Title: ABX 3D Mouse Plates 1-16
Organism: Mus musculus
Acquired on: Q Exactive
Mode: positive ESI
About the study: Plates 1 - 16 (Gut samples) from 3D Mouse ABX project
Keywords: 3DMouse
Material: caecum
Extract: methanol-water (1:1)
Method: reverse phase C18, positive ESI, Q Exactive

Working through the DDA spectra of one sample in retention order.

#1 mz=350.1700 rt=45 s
56.050=6% [C3H6N+]|60.045=13% [C2H6NO+]|70.066=100% [C4H8N+]|72.081=43% [C4H10N+]|74.061=9% [C3H8NO+]|84.045=29% [C4H6NO+]|84.081=54% [C5H10N+]|86.097=96% [C5H12N+]|101.071=10% [C4H9N2O+]|102.055=11% [C4H8NO2+]|104.053=23%|110.072=30% [C5H8N3+]|116.071=11% [C5H10NO2+]|129.103=36% [C6H13N2O+]|130.087=9% [C6H12NO2+]|136.076=21% [C8H10NO+]|141.103=12% [C7H13N2O+]|147.113=10% [C6H15N2O2+]|169.098=10% [C8H13N2O2+]|172.115=10%|173.129=38% [C8H17N2O2+]|175.119=11%|189.088=8% [C7H13N2O4+]|201.124=9% [C9H17N2O3+]|217.137=27%|251.104=7% [C12H15N2O4+ loss of C3H10NNaO]|324.936=6%|332.165=6%
Identity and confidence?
The ion is C15H25N3NaO5+. This ion alone may not settle the call.

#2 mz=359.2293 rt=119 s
70.066=29% [C4H8N+]|72.081=56% [C4H10N+]|83.061=15% [C4H7N2+]|84.045=24% [C4H6NO+]|84.081=27% [C5H10N+]|86.097=100% [C5H12N+]|101.071=8% [C4H9N2O+]|102.055=10% [C4H8NO2+]|110.071=9% [C5H8N3+]|116.071=9% [C5H10NO2+]|118.087=47% [C5H12NO2+]|129.066=17% [C5H9N2O2+]|129.103=23% [C6H13N2O+]|130.087=13% [C6H12NO2+]|132.102=19%|147.113=18% [C6H15N2O2+]|175.120=11% [C6H15N4O2+]|182.129=18%|183.113=19%|185.166=8%|196.145=39% [C10H18N3O+]|197.129=37% [C10H17N2O2+]|200.140=11%|201.124=7%|214.156=10% [C10H20N3O2+]|215.140=6% [C10H19N2O3+]|224.140=17% [C11H18N3O2+]|341.219=24% [C16H29N4O4+ loss of H2O]
What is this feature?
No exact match. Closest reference: glutaminylleucyllysine, CC(C)CC(NC(=O)C(N)CCC(N)=O)C(=O)NC(CCCCN)C(=O)O ([M+H]+ 388.2554), shifted by -29.0265 (-CH3N). Formula C16H30N4O5, [M+H]+. The scaffold is a hypothesis.

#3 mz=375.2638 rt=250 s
67.055=9% [C5H7+]|70.065=100% [C4H8N+]|72.081=9% [C4H10N+]|81.070=8% [C6H9+]|86.096=20% [C5H12N+]|87.092=27% [C4H11N2+]|88.076=6% [C4H10NO+]|93.070=7% [C7H9+]|95.086=6% [C7H11+]|107.086=9% [C8H11+]|109.101=7% [C8H13+]|120.081=7% [C8H10N+]|121.102=9% [C9H13+]|131.086=6% [C10H11+]|149.018=6%|159.117=6% [C12H15+]|212.034=6%|243.170=5% [C12H23N2O3+]|271.170=7% [C18H23O2+]|304.793=6%|312.197=12% [C20H26NO2+ loss of C2H9NO]|330.203=6%|356.267=9%|357.257=23%|375.263=24% [C22H35N2O3+ precursor]
Which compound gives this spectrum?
The ion is C22H35N2O3+.

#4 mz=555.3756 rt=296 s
59.050=100% [C3H7O+]|85.029=10%|86.097=2%|103.076=16%|117.091=9% [C6H13O2+]|131.071=87% [C6H11O3+]|175.134=2% [C9H19O3+]|277.090=12%|447.346=2%
Best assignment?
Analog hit: PPG (9) | CC(O)COC(C)COC(C)COC(C)COC(C)COC(C)COC(C)COC(C)COC(C)CO | [M+H]+ | delta +13.9793 | +O -H2. Ion C27H55O11+, neutral C27H54O11. Likely change: CH2 oxidized to a carbonyl. The formula is firmer than the structure.

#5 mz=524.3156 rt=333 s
57.071=3%|60.045=4%|61.038=3%|68.911=3%|69.070=6% [C5H9+]|70.066=100% [C4H8N+]|71.030=3%|81.070=42% [C6H9+]|86.097=5% [C5H12N+]|95.086=8% [C7H11+]|121.102=6% [C9H13+]|136.043=8% [C4H10NO2S+]|157.098=36% [C7H13N2O2+]|184.074=4%|184.091=4%|185.093=38% [C8H13N2O3+]|205.065=7%|223.075=20%|260.301=4%|287.959=4%|320.129=29% [C12H22N3O5S+]
Best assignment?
C27H46N3O5S+; most likely C27H45N3O5S as [M+H]+. No structure assigned.

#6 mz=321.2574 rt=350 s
64.897=2%|65.026=2%|67.939=2%|69.070=3% [C5H9+]|78.989=2%|81.070=5% [C6H9+]|95.086=4% [C7H11+]|105.070=4% [C8H9+]|109.102=3% [C8H13+]|121.102=2% [C9H13+]|131.086=3% [C10H11+]|145.101=4% [C11H13+]|159.118=11% [C12H15+]|173.133=9% [C13H17+]|225.163=2%|236.141=2%|251.180=4% [C19H23+ loss of C5H10]|265.194=3%|321.259=100% [C24H33+ precursor]
What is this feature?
The ion is C24H33+.
Structure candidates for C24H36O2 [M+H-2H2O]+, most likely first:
  CC12CCC(O)CC1=CC(O)C1C2CCC2(C)C(C3=CCCC3)CCC12 (0.30)
  CC#CC(C)(O)C1CCC2C3CC=C4CC(O)CCC4(C)C3CCC21C (0.09)
  C=CCC1(O)CC2C3CC=C4CC(O)CCC4(C)C3CCC2(C)C1=CC (0.03)
  other (0.58)

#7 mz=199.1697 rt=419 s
55.055=60% [C4H7+]|56.965=43%|57.070=46% [C4H9+]|67.055=23% [C5H7+]|69.070=100% [C5H9+]|71.050=7% [C4H7O+]|71.086=24% [C5H11+]|74.097=46%|81.070=54% [C6H9+]|83.086=85% [C6H11+]|85.101=9% [C6H13+]|93.070=21% [C7H9+]|95.086=50% [C7H11+]|97.065=6% [C6H9O+]|97.101=66% [C7H13+]|100.076=9%|106.967=5%|107.086=40% [C8H11+ loss of C4H12O2]|109.101=6% [C8H13+ loss of C4H10O2]|111.081=12% [C7H11O+ loss of C5H12O]|117.960=9%|121.102=21% [C9H13+ loss of C3H10O2]|125.097=12% [C8H13O+ loss of C4H10O]|131.002=27%|149.013=71%|163.148=46% [C12H19+ loss of 2 H2O]|167.023=11%|181.159=12% [C12H21O+ loss of H2O]
Which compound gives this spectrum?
The ion is C12H23O2+.
Structure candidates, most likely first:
  5-Dodecanolide, CCCCCCCC1CCCC(=O)O1 as [M+H]+ (0.30)
  3-hydroxylauric acid, CCCCCCCCCC(O)CC(=O)O as [M+H-H2O]+ (0.03)
  other (0.67)

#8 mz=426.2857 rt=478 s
57.071=6% [C4H9+]|69.070=6% [C5H9+]|79.054=6% [C6H7+]|81.070=21% [C6H9+]|83.086=14% [C6H11+]|95.086=22% [C7H11+]|109.102=22% [C8H13+]|110.060=24% [C6H8NO+]|121.101=7% [C9H13+]|123.117=7% [C9H15+]|135.116=8% [C10H15+]|136.040=14% [C7H6NO2+]|151.076=8% [C9H11O2+]|154.050=78% [C7H8NO3+]|165.091=6% [C10H13O2+]|178.050=23% [C9H8NO3+]|190.050=7% [C10H8NO3+]|196.060=36% [C9H10NO4+]|302.247=6% [C20H32NO+]|304.263=39% [C20H34NO+]|322.274=21% [C20H36NO2+]|330.242=42% [C21H32NO2+ loss of C2H8O4]|348.254=100% [C21H34NO3+ loss of C2H6O3]|349.236=39%|366.266=39% [C21H36NO4+ loss of C2H4O2]|372.254=16% [C23H34NO3+ loss of 3 H2O]|390.263=31% [C23H36NO4+ loss of 2 H2O]|408.276=7% [C23H38NO5+ loss of H2O]
Which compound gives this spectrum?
The ion is C23H40NO6+.

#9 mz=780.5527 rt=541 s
59.050=15% [C3H7O+]|86.097=10% [C5H12N+]|87.044=3%|125.000=3%|184.074=100% [C5H15NO4P+]|192.971=2%|464.486=2%|488.573=2%|527.439=2%
What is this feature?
Level 3: PC 36:5 | C44H78NO8P | [M+H]+.
